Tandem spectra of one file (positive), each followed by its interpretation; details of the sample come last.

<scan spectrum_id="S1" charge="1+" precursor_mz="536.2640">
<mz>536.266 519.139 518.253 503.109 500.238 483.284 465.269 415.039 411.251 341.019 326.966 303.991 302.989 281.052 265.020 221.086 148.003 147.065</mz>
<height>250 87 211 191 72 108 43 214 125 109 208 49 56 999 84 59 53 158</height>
<ion>"C26H43NNaO7S+ precursor" "" "C26H41NNaO6S+ loss of H2O" "" "" "" "" "" "C24H36NaO4+" "" "" "" "" "" "" "C9H17O4S+" "" "C6H11O4+"</ion>
</scan>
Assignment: Ion C26H43NNaO7S+, likely [M+Na]+ of C26H43NO7S; structure open. Class: Steroids and steroid derivatives. This ion alone may not settle the call. tR 251 s.

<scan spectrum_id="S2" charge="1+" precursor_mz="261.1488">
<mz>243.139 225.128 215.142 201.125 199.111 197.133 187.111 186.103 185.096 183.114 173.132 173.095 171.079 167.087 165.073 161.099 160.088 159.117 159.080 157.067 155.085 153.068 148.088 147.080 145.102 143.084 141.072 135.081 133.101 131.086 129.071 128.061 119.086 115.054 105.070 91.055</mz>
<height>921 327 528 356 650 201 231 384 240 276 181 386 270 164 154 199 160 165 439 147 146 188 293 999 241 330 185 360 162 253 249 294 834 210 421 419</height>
<ion>"C16H19O2+ loss of H2O" "C16H17O+ loss of 2 H2O" "C15H19O+ loss of CH2O2" "" "C14H15O+ loss of C2H6O2" "C15H17+ loss of CH2O2 + H2O" "" "" "C13H13O+ loss of C3H8O2" "" "" "C12H13O+ loss of C4H8O2" "" "C13H11+ loss of C3H10O3" "" "" "" "C12H15+" "C11H11O+" "" "C12H11+" "" "" "C10H11O+" "C11H13+" "" "" "C9H11O+" "C10H13+" "C10H11+" "C10H9+" "" "C9H11+" "C9H7+" "C8H9+" "C7H7+"</ion>
</scan>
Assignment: The ion is C16H21O3+. tR 267 s.

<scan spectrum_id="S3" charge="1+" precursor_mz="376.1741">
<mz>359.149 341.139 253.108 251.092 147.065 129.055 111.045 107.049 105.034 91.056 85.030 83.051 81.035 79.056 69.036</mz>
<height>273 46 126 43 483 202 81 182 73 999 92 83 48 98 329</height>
<ion>"C20H23O6+ loss of NH3" "C20H21O5+ loss of H2O + NH3" "C13H17O5+" "C13H15O5+" "C6H11O4+" "C6H9O3+" "C6H7O2+" "C7H7O+" "C7H5O+" "C7H7+" "C4H5O2+" "C5H7O+" "C5H5O+" "" ""</ion>
</scan>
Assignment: Ion C20H26NO6+, likely [M+NH4]+ of C20H22O6; structure open. tR 274 s.
Structure candidates for C20H22O6 [M+NH4]+, most likely first: OCC(O)C1OC(c2ccccc2)OC2COC(c3ccccc3)OC21 0.15 | OCC1OC(c2ccccc2)OC2C(CO)OC(c3ccccc3)OC12 0.09 | OCC1OC(c2ccccc2)OCC(O)C2OC(c3ccccc3)OC12 0.06 | OC1COC(c2ccccc2)OCC2OC(c3ccccc3)OC2C1O 0.05 | OC1COC(c2ccccc2)OC(C2COC(c3ccccc3)O2)C1O 0.05 | other 0.60

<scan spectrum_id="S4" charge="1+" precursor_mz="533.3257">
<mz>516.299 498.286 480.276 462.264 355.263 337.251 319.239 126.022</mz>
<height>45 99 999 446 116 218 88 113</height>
<ion>"C26H46NO7S+ loss of NH3" "C26H44NO6S+ loss of H2O + NH3" "C26H42NO5S+ loss of 2 H2O + NH3" "" "" "" "C19H31N2O2+" "C2H8NO3S+"</ion>
</scan>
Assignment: Ion formula probably C26H49N2O7S+. This ion alone may not settle the call. tR 248 s.

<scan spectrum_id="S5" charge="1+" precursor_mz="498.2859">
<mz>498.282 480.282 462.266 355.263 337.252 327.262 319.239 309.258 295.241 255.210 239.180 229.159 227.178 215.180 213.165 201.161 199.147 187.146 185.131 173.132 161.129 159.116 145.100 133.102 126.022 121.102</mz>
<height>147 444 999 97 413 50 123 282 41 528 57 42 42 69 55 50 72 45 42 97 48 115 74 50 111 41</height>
<ion>"" "C26H42NO5S+ loss of H2O" "C26H40NO4S+ loss of 2 H2O" "C24H35O2+" "C24H33O+" "" "" "C23H33+" "C22H31+" "C19H27+" "C18H23+" "C16H21O+" "C17H23+" "C16H23+" "C16H21+" "" "" "" "" "C13H17+" "" "C12H15+" "" "C10H13+" "C2H8NO3S+" "C9H13+"</ion>
</scan>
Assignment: Ion formula probably C26H44NO6S+. Class: Steroids and steroid derivatives. tR 284 s.

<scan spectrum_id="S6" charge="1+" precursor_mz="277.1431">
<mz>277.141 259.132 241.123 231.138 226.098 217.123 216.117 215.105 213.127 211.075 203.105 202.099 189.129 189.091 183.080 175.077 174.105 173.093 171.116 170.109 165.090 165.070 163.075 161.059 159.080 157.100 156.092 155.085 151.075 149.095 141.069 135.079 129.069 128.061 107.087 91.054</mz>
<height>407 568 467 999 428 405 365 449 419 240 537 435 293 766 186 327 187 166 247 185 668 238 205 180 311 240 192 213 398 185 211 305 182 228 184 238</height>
<ion>"C16H21O4+ precursor" "C16H19O3+ loss of H2O" "C16H17O2+ loss of 2 H2O" "C15H19O2+ loss of CH2O2" "" "C14H17O2+ loss of C2H4O2" "" "" "C15H17O+ loss of CH2O2 + H2O" "C14H11O2+ loss of C2H10O2" "" "" "C13H17O+ loss of C3H4O3" "C12H13O2+ loss of C4H8O2" "C13H11O+ loss of C3H10O3" "C11H11O2+" "" "" "" "" "C10H13O2+" "C13H9+" "" "C10H9O2+" "C11H11O+" "" "" "C12H11+" "C9H11O2+" "" "" "" "" "" "C8H11+" "C7H7+"</ion>
</scan>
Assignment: The ion is C16H21O4+. tR 262 s.

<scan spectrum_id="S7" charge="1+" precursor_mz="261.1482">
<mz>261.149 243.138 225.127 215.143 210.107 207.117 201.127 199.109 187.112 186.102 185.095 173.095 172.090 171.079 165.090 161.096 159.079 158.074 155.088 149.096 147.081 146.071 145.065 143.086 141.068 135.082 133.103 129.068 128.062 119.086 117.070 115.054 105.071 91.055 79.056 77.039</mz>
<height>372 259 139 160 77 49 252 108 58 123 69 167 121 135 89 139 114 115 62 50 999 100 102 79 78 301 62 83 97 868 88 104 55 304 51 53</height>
<ion>"C16H21O3+ precursor" "C16H19O2+ loss of H2O" "C16H17O+ loss of 2 H2O" "C15H19O+ loss of CH2O2" "" "C16H15+ loss of 3 H2O" "C14H17O+ loss of C2H4O2" "" "C13H15O+ loss of C3H6O2" "" "" "C12H13O+ loss of C4H8O2" "" "" "" "C11H13O+" "" "" "C12H11+" "C10H13O+" "C10H11O+" "" "C10H9O+" "C11H11+" "" "C9H11O+" "C10H13+" "" "" "C9H11+" "C9H9+" "C9H7+" "C8H9+" "C7H7+" "C6H7+" "C6H5+"</ion>
</scan>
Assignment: The ion is C16H21O3+. tR 290 s.

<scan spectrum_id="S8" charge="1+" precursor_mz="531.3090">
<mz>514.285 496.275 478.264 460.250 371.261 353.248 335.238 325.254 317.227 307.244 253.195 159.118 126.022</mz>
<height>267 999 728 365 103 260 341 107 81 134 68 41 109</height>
<ion>"C26H44NO7S+ loss of NH3" "C26H42NO6S+ loss of H2O + NH3" "C26H40NO5S+ loss of 2 H2O + NH3" "" "" "" "" "" "" "" "" "C12H15+" "C2H8NO3S+"</ion>
</scan>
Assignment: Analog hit: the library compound | CC(CCC(=O)O)C1CCC2C3C(O)CC4CC(NCCS(=O)(=O)O)CCC4(C)C3CC(O)C12C | [M+NH4]+ | delta -2.0157 | -H2. That gives C26H43NO7S ([M+NH4]+). The link is tentative. tR 255 s.

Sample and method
Organism or sample type: Homo sapiens
MS platform: Q-Tof Premier
Study design: Serum metabolomics of human samples analysed by LC-MS on a Q-Tof Premier.
Method: Q-Tof Premier
Material: serum
Dataset: serum metabolomics
MassIVE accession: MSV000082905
